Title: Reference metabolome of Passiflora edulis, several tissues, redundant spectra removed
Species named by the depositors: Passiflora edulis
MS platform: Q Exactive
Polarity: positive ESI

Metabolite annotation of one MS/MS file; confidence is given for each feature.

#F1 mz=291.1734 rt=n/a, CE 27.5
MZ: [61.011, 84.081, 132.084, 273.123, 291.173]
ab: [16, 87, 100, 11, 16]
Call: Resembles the [M+H]+ spectrum of Met-Leu (CSCCC(N)C(=O)NC(CC(C)C)C(=O)O, m/z 263.1424); the precursor differs by +C2H4. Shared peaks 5, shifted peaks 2. So [M+H]+ of C13H26N2O3S. The scaffold is a hypothesis.

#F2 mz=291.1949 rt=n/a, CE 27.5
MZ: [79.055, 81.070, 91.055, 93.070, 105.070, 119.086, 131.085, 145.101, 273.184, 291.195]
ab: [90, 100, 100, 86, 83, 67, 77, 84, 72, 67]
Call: Peaks explained: 145.101 C11H13+, 105.070 C8H9+, 93.070 C7H9+, 91.055 C7H7+, 81.070 C6H9+, 79.055 C6H7+. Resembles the [M+H-H2O]+ spectrum of FA 18:3;O2 (m/z 293.2111); the precursor differs by -H2. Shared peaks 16, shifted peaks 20. Ion formula C18H27O3+. The scaffold is a hypothesis.

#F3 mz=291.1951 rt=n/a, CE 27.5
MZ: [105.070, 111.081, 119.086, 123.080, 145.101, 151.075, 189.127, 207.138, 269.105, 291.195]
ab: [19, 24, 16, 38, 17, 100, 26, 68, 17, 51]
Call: Peaks explained: 207.138 C13H19O2+, 189.127 C13H17O+, 151.075 C9H11O2+, 123.080 C8H11O+, 111.081 C7H11O+, 105.070 C8H9+. Composition C18H27O3+; not identified further.

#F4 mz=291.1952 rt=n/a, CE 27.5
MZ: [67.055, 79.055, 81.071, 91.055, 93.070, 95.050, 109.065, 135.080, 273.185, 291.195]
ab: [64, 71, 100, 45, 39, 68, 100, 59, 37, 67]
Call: Peaks explained: 109.065 C7H9O+, 81.071 C6H9+, 79.055 C6H7+. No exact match. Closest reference: FA 18:3;O2 ([M+H-H2O]+ 293.2111), shifted by -2.0157 (-H2). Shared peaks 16, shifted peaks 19. That gives C18H27O3+. The scaffold is a hypothesis.

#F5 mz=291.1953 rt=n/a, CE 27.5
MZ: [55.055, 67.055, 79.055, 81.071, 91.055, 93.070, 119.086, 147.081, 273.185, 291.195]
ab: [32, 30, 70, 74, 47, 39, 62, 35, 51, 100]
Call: Fragment formulas: 273.185 C18H25O2+, 119.086 C9H11+, 81.071 C6H9+, 79.055 C6H7+. Composition C18H27O3+; not identified further.

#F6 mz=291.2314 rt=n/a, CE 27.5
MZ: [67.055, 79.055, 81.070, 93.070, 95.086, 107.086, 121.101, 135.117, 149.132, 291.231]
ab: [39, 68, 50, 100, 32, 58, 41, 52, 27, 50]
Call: Main product ions: 93.070 C7H9+, 79.055 C6H7+. Composition C19H31O2+; not identified further. Likely class: Fatty Acyls.

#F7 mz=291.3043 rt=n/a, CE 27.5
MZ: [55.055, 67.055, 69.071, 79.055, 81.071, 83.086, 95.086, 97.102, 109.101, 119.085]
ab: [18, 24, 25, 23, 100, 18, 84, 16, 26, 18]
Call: Composition C21H39+; not identified further.

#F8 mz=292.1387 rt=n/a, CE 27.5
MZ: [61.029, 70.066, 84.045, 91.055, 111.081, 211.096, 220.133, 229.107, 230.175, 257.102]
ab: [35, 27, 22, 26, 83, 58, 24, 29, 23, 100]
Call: Fragment formulas: 257.102 C12H17O6+, 211.096 C11H15O4+, 111.081 C7H11O+. Composition C12H22NO7+; not identified further.

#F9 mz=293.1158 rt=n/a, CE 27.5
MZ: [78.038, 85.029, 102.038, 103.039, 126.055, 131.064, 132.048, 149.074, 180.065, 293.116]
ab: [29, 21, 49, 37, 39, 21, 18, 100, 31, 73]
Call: Assigned ions: 149.074 C5H13N2OS+, 126.055 C6H8NO2+, 102.038 C4H8NS+. Composition C11H21N2O5S+; not identified further.

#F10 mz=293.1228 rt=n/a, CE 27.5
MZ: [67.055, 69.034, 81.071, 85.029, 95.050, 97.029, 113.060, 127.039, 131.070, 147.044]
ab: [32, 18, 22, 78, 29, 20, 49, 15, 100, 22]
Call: Fragment formulas: 131.070 C6H11O3+, 113.060 C6H9O2+, 85.029 C4H5O2+. Likely formula C12H20O8 ([M+H]+, ion C12H21O8+).
Chance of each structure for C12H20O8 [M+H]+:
- 20% CC1(C)COC(=O)C1OC1OC(CO)C(O)C(O)C1O
- 80% none of these

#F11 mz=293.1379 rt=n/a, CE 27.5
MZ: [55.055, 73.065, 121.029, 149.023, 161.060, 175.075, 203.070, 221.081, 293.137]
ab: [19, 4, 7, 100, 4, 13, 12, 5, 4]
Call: Main product ions: 149.023 C8H5O3+, 55.055 C4H7+. Composition C16H21O5+; not identified further. Likely class: Benzene and substituted derivatives.

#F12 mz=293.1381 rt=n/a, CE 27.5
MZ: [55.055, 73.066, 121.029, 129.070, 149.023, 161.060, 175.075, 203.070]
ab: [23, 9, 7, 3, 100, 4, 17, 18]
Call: Peaks explained: 203.070 C12H11O3+, 149.023 C8H5O3+, 55.055 C4H7+. Composition C16H21O5+; not identified further. Likely class: Benzene and substituted derivatives.

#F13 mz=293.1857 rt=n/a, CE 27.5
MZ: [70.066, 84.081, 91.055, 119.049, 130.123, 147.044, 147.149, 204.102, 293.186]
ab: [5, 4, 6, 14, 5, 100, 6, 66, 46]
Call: Fragments: 204.102 C12H14NO2+, 147.149 C7H19N2O+, 147.044 C9H7O2+, 119.049 C8H7O+. Likely formula C16H24N2O3 ([M+H]+, ion C16H25N2O3+).
Chance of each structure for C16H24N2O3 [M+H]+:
- 7% O=C(C=Cc1ccc(O)cc1)NCCCCNCCCO (in silico)
- 3% NCCCCN(CCCO)C(=O)C=Cc1ccc(O)cc1 (in silico)
- 3% NCCCCNCCCOC(=O)C=Cc1ccc(O)cc1 (in silico)
- 87% none of these

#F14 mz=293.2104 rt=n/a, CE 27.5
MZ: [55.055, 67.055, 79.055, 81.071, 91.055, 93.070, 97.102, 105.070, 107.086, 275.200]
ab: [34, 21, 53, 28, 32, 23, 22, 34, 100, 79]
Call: Fragments: 275.200 C18H27O2+, 107.086 C8H11+. Composition C18H29O3+; not identified further. Likely class: Fatty Acyls.

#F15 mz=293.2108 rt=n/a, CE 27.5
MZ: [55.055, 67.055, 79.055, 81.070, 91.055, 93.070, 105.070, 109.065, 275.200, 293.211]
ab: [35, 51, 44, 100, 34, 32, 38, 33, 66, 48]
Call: Fragment formulas: 275.200 C18H27O2+, 81.070 C6H9+. Composition C18H29O3+; not identified further. Likely class: Fatty Acyls.

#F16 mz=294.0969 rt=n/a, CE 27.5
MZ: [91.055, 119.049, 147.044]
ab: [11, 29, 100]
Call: Composition C14H16NO6+; not identified further. Likely class: Cinnamic acids and derivatives.

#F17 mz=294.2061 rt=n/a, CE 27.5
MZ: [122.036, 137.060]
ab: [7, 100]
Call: Composition C17H28NO3+; not identified further. Likely class: Phenols.

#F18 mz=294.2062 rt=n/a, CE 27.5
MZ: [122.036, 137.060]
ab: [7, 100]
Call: Composition C17H28NO3+; not identified further. Likely class: Phenols.

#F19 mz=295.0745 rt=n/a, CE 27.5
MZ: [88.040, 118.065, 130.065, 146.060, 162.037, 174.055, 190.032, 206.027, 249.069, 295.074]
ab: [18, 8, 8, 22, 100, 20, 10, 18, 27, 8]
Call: Assigned ions: 249.069 C12H13N2O2S+, 162.037 C9H8NS+, 146.060 C9H8NO+. Likely formula C13H14N2O4S ([M+H]+, ion C13H15N2O4S+).

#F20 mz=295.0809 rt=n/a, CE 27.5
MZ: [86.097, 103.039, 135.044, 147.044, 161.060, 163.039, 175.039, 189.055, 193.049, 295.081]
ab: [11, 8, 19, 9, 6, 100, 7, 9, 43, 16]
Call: Fragment formulas: 193.049 C10H9O4+, 163.039 C9H7O3+. Formula only (level 4): C14H14O7, [M+H]+.

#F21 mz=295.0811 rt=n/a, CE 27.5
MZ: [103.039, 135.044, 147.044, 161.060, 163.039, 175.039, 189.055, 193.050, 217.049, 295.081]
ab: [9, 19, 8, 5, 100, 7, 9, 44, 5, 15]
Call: Assigned ions: 193.050 C10H9O4+, 163.039 C9H7O3+, 135.044 C8H7O2+. Composition C14H15O7+; not identified further.
Chance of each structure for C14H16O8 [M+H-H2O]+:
- 12% O=CC(O)C(O)C(O)C(O)C(=O)C=Cc1ccc(O)c(O)c1 (in silico)
- 88% none of these

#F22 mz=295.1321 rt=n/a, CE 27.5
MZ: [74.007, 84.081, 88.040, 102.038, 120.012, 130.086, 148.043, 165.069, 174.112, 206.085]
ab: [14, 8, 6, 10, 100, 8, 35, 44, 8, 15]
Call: Ion formula probably C11H23N2O5S+.

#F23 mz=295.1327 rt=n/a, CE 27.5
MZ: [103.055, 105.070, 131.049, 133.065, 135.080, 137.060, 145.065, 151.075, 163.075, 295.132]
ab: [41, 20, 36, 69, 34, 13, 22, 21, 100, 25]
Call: Composition C19H19O3+; not identified further.

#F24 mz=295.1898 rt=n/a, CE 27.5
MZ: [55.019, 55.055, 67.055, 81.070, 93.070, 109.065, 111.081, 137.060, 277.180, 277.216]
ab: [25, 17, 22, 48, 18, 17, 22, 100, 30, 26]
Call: Main product ions: 277.180 C17H25O3+, 137.060 C8H9O2+, 111.081 C7H11O+, 81.070 C6H9+, 67.055 C5H7+, 55.019 C3H3O+. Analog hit: FA 18:2;O3 | [M+H-2H2O]+ | delta +1.9793 | +O -CH2. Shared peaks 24, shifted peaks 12. Ion formula C17H27O4+. The link is tentative.

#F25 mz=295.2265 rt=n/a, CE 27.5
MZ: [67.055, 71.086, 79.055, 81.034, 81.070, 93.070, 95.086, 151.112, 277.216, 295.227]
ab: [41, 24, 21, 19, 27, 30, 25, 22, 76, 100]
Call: Fragments: 277.216 C18H29O2+, 93.070 C7H9+, 81.070 C6H9+, 67.055 C5H7+. Composition C18H31O3+; not identified further.

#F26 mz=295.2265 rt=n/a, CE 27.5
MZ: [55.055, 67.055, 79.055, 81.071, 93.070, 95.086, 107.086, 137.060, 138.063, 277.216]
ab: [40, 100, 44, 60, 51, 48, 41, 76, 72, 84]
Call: Assigned ions: 277.216 C18H29O2+, 137.060 C8H9O2+, 67.055 C5H7+. Composition C18H31O3+; not identified further.

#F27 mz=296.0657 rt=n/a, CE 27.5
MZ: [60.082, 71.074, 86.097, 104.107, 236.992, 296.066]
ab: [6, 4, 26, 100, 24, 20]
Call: Peaks explained: 236.992 C5H11KO6P+, 104.107 C5H14NO+, 86.097 C5H12N+. Glycero-3-phosphocholine, C[N+](C)(C)CCOP(=O)([O-])OCC(O)CO; C8H20NO6P, [M+K]+. No standard was run. Likely class: Glycerophospholipids.
Chance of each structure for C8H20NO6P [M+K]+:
- 95% Glycero-3-phosphocholine, C[N+](C)(C)CCOP(=O)([O-])OCC(O)CO
- 5% none of these

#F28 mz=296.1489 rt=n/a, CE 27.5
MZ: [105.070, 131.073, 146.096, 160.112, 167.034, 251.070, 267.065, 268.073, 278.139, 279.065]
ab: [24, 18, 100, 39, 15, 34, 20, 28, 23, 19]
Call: Main product ions: 160.112 C11H14N+, 146.096 C10H12N+, 105.070 C8H9+. Likely formula C15H21NO5 ([M+H]+, ion C15H22NO5+).
Chance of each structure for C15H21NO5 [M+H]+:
- 49% COCC(=O)N(c1c(C)cccc1CO)C(C)C(=O)OC
- 51% none of these

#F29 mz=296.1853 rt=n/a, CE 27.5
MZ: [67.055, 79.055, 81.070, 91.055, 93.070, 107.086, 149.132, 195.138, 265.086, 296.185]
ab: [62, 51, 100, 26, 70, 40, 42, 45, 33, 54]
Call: Assigned ions: 93.070 C7H9+, 81.070 C6H9+. Composition C16H26NO4+; not identified further.

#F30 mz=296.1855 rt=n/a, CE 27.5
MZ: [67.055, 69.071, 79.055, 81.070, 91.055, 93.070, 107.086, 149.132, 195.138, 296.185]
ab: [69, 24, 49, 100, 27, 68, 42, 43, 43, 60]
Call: Assigned ions: 93.070 C7H9+, 81.070 C6H9+, 79.055 C6H7+, 67.055 C5H7+. Composition C16H26NO4+; not identified further.
